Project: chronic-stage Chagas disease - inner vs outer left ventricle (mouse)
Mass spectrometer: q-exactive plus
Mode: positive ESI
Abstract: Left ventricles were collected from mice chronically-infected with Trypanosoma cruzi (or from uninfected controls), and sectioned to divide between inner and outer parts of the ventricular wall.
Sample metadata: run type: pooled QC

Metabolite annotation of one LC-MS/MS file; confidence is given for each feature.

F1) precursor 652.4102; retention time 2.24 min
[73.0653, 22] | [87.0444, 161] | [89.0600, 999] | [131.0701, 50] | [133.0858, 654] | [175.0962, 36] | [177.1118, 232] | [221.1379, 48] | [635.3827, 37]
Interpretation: [M+NH4]+ of C28H58O15. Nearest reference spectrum HO-PEG14-OH, O(CCO)CCOCCOCCOCCOCCOCCOCCOCCOCCOCCOCCOCCOCCO; the fit is partial, so an isomer is as likely.
Peak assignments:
  221.1379 C10H21O5+
  175.0962 C8H15O4+
  131.0701 C6H11O3+
  89.0600 C4H9O2+
  87.0444 C4H7O2+
  73.0653 C4H9O+

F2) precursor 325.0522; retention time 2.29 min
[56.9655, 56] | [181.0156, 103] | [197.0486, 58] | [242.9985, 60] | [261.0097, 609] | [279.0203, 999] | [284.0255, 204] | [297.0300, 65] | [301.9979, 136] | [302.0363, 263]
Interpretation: Not annotated.

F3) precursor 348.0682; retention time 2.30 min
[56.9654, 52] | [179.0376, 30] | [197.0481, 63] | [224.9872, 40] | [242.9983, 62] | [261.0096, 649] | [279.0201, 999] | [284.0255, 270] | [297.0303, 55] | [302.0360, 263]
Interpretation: No confident match or formula.

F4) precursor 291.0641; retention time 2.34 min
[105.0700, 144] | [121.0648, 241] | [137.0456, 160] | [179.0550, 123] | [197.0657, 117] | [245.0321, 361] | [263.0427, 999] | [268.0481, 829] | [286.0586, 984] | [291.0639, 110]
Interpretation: No annotation.

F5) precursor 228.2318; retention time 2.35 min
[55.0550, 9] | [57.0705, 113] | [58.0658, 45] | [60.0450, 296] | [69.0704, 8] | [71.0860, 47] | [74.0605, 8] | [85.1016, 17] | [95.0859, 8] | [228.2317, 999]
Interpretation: The ion is C14H30NO+. Confidence 1.00.
Peak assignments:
  228.2317 precursor
  85.1016 C6H13+
  71.0860 C5H11+
  60.0450 C2H6NO+
  58.0658 C3H8N+
  57.0705 C4H9+

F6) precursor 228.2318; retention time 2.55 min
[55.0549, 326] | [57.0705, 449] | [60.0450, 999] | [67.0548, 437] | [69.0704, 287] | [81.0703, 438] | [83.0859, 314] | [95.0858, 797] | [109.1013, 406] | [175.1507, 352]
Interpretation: No confident match or formula.

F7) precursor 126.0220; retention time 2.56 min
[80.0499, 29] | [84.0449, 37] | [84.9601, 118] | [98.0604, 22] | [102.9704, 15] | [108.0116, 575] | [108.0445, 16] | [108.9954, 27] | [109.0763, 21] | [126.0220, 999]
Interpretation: Best structure, with high confidence: Taurine, NCCS(=O)(=O)O (C2H7NO3S, [M+H]+). Likely class: Organic sulfonic acids and derivatives. Confidence 0.98.
Ranked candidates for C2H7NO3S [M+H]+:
  Taurine, NCCS(=O)(=O)O (0.98)
  not listed (0.02)
Peak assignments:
  126.0220 precursor
  108.9954 C2H5O3S+ (NH3 lost)
  108.0116 C2H6NO2S+ (H2O lost)

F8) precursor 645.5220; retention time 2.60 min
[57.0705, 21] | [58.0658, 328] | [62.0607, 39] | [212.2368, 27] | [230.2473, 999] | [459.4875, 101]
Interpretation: Unknown.

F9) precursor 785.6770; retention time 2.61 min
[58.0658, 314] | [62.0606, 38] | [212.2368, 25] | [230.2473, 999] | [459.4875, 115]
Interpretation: No annotation.

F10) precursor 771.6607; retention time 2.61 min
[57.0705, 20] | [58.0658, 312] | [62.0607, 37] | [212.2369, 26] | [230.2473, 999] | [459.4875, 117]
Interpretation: No confident match or formula.

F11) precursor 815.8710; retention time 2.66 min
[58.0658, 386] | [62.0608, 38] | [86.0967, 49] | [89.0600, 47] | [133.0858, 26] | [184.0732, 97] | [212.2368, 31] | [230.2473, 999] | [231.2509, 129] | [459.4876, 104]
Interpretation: Unassigned.

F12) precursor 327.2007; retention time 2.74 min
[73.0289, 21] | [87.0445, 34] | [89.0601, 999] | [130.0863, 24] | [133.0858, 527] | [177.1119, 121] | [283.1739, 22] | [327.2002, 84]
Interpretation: The ion is C14H31O8+. Likely class: Organooxygen compounds. Confidence 1.00.
Peak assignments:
  327.2002 precursor
  89.0601 C4H9O2+
